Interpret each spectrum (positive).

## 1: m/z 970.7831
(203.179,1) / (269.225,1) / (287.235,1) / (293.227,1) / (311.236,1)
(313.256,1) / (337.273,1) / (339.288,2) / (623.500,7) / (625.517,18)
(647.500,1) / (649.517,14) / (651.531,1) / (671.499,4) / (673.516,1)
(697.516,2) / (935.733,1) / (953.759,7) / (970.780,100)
triacylglycerol; TG 60:11; C63H100O6; [M+NH4]+. Only the total of carbons and double bonds is known. Eluted at 601 s.
Annotated peaks: m/z 970.780 C63H104NO6+ precursor | m/z 953.759 C63H101O6+ (loss of NH3) | m/z 697.516 C47H69O4+ | m/z 673.516 C45H69O4+ | m/z 671.499 C45H67O4+ | m/z 651.531 C43H71O4+ | m/z 649.517 C43H69O4+ | m/z 647.500 C43H67O4+ | m/z 625.517 C41H69O4+ | m/z 623.500 C41H67O4+ | m/z 339.288 C21H39O3+ | m/z 337.273 C21H37O3+ | m/z 311.236 C22H31O+ | m/z 287.235 C20H31O+ | m/z 269.225 C20H29+ | m/z 203.179 C15H23+

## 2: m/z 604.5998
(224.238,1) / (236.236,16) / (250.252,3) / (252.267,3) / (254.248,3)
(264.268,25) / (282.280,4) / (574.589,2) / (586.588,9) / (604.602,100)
The ion is C40H78NO2+. Likely class: Sphingolipids. Confidence 0.99. Eluted at 508 s.
Annotated peaks: m/z 604.602 C40H78NO2+ precursor | m/z 586.588 C40H76NO+ (loss of H2O) | m/z 574.589 C39H76NO+ (loss of CH2O) | m/z 282.280 C18H36NO+ | m/z 264.268 C18H34N+ | m/z 254.248 C16H32NO+ | m/z 252.267 C17H34N+ | m/z 250.252 C17H32N+ | m/z 236.236 C16H30N+ | m/z 224.238 C15H30N+

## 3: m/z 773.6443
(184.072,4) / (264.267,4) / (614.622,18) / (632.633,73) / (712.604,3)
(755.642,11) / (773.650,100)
The ion is C44H90N2O6P+. Likely class: Organic phosphoric acids and derivatives. Confidence 1.00. Eluted at 496 s.
Annotated peaks: m/z 773.650 C44H90N2O6P+ precursor | m/z 755.642 C44H88N2O5P+ (loss of H2O) | m/z 712.604 C42H83NO5P+ (loss of C2H7NO) | m/z 632.633 C42H82NO2+ | m/z 614.622 C42H80NO+ | m/z 264.267 C18H34N+ | m/z 184.072 C5H15NO4P+

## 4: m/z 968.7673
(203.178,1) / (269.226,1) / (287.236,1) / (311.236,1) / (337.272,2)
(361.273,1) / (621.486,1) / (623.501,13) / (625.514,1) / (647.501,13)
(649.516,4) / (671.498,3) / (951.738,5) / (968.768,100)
Level 3: TG 60:12 | C63H98O6 | [M+NH4]+. Eluted at 591 s.
Annotated peaks: m/z 968.768 C63H102NO6+ precursor | m/z 951.738 C63H99O6+ (loss of NH3) | m/z 671.498 C45H67O4+ | m/z 649.516 C43H69O4+ | m/z 647.501 C43H67O4+ | m/z 625.514 C41H69O4+ | m/z 623.501 C41H67O4+ | m/z 621.486 C41H65O4+ | m/z 361.273 C23H37O3+ | m/z 337.272 C21H37O3+ | m/z 287.236 C20H31O+ | m/z 269.226 C20H29+

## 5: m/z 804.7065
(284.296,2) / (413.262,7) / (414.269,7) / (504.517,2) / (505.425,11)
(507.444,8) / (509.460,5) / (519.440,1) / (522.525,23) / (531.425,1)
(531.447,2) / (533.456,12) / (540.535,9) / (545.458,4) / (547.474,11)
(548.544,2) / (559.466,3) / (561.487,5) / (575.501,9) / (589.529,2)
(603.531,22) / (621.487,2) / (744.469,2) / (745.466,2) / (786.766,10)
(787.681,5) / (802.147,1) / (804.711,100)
The ion is C50H94NO6+. Likely class: Glycerolipids. Confidence 0.98. Eluted at 587 s.
Annotated peaks: m/z 804.711 C50H94NO6+ precursor | m/z 787.681 C50H91O6+ (loss of NH3) | m/z 603.531 C39H71O4+ | m/z 575.501 C37H67O4+ | m/z 561.487 C36H65O4+ | m/z 548.544 C36H70NO2+ | m/z 547.474 C35H63O4+ | m/z 545.458 C35H61O4+ | m/z 540.535 C34H70NO3+ | m/z 533.456 C34H61O4+ | m/z 522.525 C34H68NO2+ | m/z 519.440 C33H59O4+ | m/z 507.444 C32H59O4+ | m/z 505.425 C32H57O4+ | m/z 504.517 C34H66NO+ | m/z 284.296 C18H38NO+

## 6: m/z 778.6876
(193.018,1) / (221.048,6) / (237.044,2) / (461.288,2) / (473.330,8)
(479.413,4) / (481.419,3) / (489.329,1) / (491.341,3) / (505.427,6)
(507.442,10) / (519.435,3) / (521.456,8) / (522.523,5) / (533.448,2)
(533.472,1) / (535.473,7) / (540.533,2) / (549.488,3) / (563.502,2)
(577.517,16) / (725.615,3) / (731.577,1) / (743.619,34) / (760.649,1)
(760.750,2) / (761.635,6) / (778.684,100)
Lipid: TG 45:2 (C48H88O6, [M+NH4]+). Sum composition; the individual chains are not resolved. Eluted at 584 s.
Annotated peaks: m/z 778.684 C48H92NO6+ precursor | m/z 577.517 C37H69O4+ | m/z 563.502 C36H67O4+ | m/z 549.488 C35H65O4+ | m/z 540.533 C34H70NO3+ | m/z 535.473 C34H63O4+ | m/z 522.523 C34H68NO2+ | m/z 521.456 C33H61O4+ | m/z 507.442 C32H59O4+ | m/z 505.427 C32H57O4+

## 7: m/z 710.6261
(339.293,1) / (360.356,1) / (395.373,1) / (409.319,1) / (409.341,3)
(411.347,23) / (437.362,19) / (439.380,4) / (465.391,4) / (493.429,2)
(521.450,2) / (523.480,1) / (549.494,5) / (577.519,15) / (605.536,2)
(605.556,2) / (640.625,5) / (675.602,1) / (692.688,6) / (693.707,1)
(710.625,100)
[M+NH4]+ of TG 40:1, C43H80O6 (rule-based lipid annotation). Eluted at 552 s.
Annotated peaks: m/z 710.625 C43H84NO6+ precursor | m/z 640.625 C40H82NO4+ (loss of C3H2O2) | m/z 605.556 C42H71NO+• | m/z 577.519 C37H69O4+ | m/z 465.391 C29H53O4+ | m/z 439.380 C27H51O4+ | m/z 437.362 C27H49O4+ | m/z 411.347 C25H47O4+

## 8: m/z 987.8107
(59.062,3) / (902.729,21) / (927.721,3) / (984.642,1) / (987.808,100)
The ion is C63H107N2O6+. Another ion of the same compound would help confirm this. Confidence 0.90. Eluted at 603 s.
Annotated peaks: m/z 987.808 C63H107N2O6+ precursor | m/z 902.729 C58H96NO6+ (loss of C5H11N)

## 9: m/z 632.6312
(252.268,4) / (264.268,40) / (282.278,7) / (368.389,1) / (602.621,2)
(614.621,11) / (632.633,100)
The ion is C42H82NO2+. Likely class: Sphingolipids. Confidence 1.00. Eluted at 536 s.
Annotated peaks: m/z 632.633 C42H82NO2+ precursor | m/z 614.621 C42H80NO+ (loss of H2O) | m/z 602.621 C41H80NO+ (loss of CH2O) | m/z 282.278 C18H36NO+ | m/z 264.268 C18H34N+ | m/z 252.268 C17H34N+

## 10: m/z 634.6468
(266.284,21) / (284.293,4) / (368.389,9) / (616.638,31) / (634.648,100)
The ion is C42H84NO2+. Confidence 1.00. Eluted at 538 s.
Annotated peaks: m/z 634.648 C42H84NO2+ precursor | m/z 616.638 C42H82NO+ (loss of H2O) | m/z 368.389 C24H50NO+ | m/z 284.293 C18H38NO+ | m/z 266.284 C18H36N+

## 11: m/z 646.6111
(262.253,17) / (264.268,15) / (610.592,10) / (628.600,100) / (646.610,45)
The ion is C42H80NO3+. Likely class: Sphingolipids. Confidence 0.99. Eluted at 489 s.
Annotated peaks: m/z 646.610 C42H80NO3+ precursor | m/z 628.600 C42H78NO2+ (loss of H2O) | m/z 610.592 C42H76NO+ (loss of 2 H2O) | m/z 264.268 C18H34N+ | m/z 262.253 C18H32N+

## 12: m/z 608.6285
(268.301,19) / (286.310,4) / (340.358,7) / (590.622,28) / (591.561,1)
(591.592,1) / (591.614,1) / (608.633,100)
C40H82NO2+; most likely C40H81NO2 as [M+H]+. No structure assigned. Likely class: Fatty Acyls. Confidence 1.00. Eluted at 535 s.
Candidates for C40H81NO2 [M+H]+, with the chance of each: N-[(2S,3R)-3-hydroxyoctadecan-2-yl]docosanamide, CCCCCCCCCCCCCCCCCCCCCC(=O)NC(C)C(O)CCCCCCCCCCCCCCC, p=0.30 | CCCCCCCCCCCCCCCCCCCCCC(=O)NC(CO)CCCCCCCCCCCCCCCC (in silico), p=0.05 | other, p=0.65
Annotated peaks: m/z 608.633 C40H82NO2+ precursor | m/z 590.622 C40H80NO+ (loss of H2O) | m/z 340.358 C22H46NO+ | m/z 286.310 C18H40NO+ | m/z 268.301 C18H38N+

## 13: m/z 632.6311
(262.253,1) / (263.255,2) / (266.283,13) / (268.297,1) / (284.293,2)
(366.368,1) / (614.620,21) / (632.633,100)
The ion is C42H82NO2+. Confidence 1.00. Eluted at 515 s.
Annotated peaks: m/z 632.633 C42H82NO2+ precursor | m/z 614.620 C42H80NO+ (loss of H2O) | m/z 284.293 C18H38NO+ | m/z 266.283 C18H36N+ | m/z 262.253 C18H32N+

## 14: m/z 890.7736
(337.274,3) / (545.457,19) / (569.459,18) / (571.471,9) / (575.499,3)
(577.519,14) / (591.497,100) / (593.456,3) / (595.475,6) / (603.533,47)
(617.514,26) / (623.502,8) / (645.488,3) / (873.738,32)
C55H104NO7+; most likely C55H100O7 as [M+NH4]+. No structure assigned. Likely class: Glycerolipids. Confidence 0.99. Eluted at 575 s.
Annotated peaks: m/z 617.514 C39H69O5+ | m/z 603.533 C39H71O4+ | m/z 591.497 C37H67O5+ | m/z 577.519 C37H69O4+ | m/z 545.457 C35H61O4+

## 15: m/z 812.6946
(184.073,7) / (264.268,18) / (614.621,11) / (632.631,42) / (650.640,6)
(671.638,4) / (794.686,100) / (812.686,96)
[M+H]+ of C48H93NO8. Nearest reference: HexCer 18:1;O2/24:0; the fit is partial. Double-bond positions are not determined. Belongs to hexosylceramide. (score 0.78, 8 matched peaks). Eluted at 504 s.
Annotated peaks: m/z 794.686 C48H92NO7+ (loss of H2O) | m/z 671.638 C45H83O3+ | m/z 632.631 C42H82NO2+ | m/z 264.268 C18H34N+

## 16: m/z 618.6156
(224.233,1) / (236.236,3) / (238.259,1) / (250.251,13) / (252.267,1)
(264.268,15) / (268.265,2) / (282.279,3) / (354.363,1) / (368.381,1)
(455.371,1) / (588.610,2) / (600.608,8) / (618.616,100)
The ion is C41H80NO2+. Likely class: Sphingolipids. Confidence 0.99. Eluted at 524 s.
Annotated peaks: m/z 618.616 C41H80NO2+ precursor | m/z 600.608 C41H78NO+ (loss of H2O) | m/z 588.610 C40H78NO+ (loss of CH2O) | m/z 282.279 C18H36NO+ | m/z 268.265 C17H34NO+ | m/z 264.268 C18H34N+ | m/z 252.267 C17H34N+ | m/z 250.251 C17H32N+ | m/z 236.236 C16H30N+

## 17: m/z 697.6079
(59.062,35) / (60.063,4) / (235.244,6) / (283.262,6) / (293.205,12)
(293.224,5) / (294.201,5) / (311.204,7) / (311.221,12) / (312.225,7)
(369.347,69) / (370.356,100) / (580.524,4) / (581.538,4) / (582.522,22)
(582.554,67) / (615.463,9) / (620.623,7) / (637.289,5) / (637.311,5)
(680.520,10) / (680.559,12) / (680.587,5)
The ion is C41H81N2O6+. Another ion of the same compound would help confirm this. Confidence 0.95. Eluted at 522 s.
Annotated peaks: m/z 680.587 C41H78NO6+ (loss of NH3) | m/z 582.522 C39H68NO2+ | m/z 581.538 C39H69N2O+ | m/z 369.347 C22H45N2O2+ | m/z 311.221 C18H31O4+ | m/z 293.205 C13H29N2O5+ | m/z 283.262 C18H35O2+

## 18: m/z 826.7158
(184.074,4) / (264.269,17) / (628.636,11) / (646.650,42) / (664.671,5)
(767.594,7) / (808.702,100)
C49H96NO8+; most likely C49H95NO8 as [M+H]+. No structure assigned. Likely class: Sphingolipids. Confidence 0.98. Eluted at 515 s.
Annotated peaks: m/z 808.702 C49H94NO7+ (loss of H2O) | m/z 646.650 C43H84NO2+ | m/z 628.636 C43H82NO+ | m/z 264.269 C18H34N+ | m/z 184.074 C12H10NO+

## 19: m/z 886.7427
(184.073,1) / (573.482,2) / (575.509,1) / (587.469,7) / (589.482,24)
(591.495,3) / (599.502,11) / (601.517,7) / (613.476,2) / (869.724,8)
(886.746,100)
Best ion formula, uncertain: C55H100NO7+. Eluted at 545 s.
Annotated peaks: m/z 886.746 C55H100NO7+ precursor | m/z 869.724 C55H97O7+ (loss of NH3) | m/z 601.517 C39H69O4+ | m/z 599.502 C39H67O4+ | m/z 591.495 C37H67O5+ | m/z 589.482 C37H65O5+ | m/z 587.469 C37H63O5+

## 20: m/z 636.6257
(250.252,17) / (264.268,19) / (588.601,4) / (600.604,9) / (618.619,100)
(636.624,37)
C41H82NO3+; most likely C41H81NO3 as [M+H]+. No structure assigned. Likely class: Sphingolipids. Confidence 0.99. Eluted at 524 s.
Annotated peaks: m/z 636.624 C41H82NO3+ precursor | m/z 618.619 C41H80NO2+ (loss of H2O) | m/z 600.604 C41H78NO+ (loss of 2 H2O) | m/z 264.268 C18H34N+ | m/z 250.252 C17H32N+

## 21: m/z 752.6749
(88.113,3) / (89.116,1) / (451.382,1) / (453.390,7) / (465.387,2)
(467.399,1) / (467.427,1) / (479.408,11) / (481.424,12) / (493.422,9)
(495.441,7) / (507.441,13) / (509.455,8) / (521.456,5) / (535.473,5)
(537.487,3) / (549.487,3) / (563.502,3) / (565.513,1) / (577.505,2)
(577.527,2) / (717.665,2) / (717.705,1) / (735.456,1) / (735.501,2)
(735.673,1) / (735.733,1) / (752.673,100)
The ion is C46H90NO6+. Likely class: Glycerolipids. Confidence 1.00. Eluted at 579 s.
Annotated peaks: m/z 752.673 C46H90NO6+ precursor | m/z 717.665 C46H87NO4+• | m/z 577.505 C36H67NO4+• | m/z 563.502 C36H67O4+ | m/z 549.487 C35H65O4+ | m/z 537.487 C34H65O4+ | m/z 535.473 C34H63O4+ | m/z 521.456 C33H61O4+ | m/z 509.455 C32H61O4+ | m/z 507.441 C32H59O4+ | m/z 495.441 C31H59O4+ | m/z 493.422 C31H57O4+ | m/z 481.424 C30H57O4+ | m/z 479.408 C30H55O4+ | m/z 453.390 C28H53O4+

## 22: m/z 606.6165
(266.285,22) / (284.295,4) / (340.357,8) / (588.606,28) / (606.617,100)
The ion is C40H80NO2+. Likely class: Sphingolipids. Confidence 1.00. Eluted at 514 s.
Annotated peaks: m/z 606.617 C40H80NO2+ precursor | m/z 588.606 C40H78NO+ (loss of H2O) | m/z 340.357 C22H46NO+ | m/z 284.295 C18H38NO+ | m/z 266.285 C18H36N+

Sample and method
Species named by the depositors: Homo sapiens
Method: reversed-phase LC-MS QTOF positive mode
Clinical group: Diabetic
Neuropathy: no neuropathy
Study: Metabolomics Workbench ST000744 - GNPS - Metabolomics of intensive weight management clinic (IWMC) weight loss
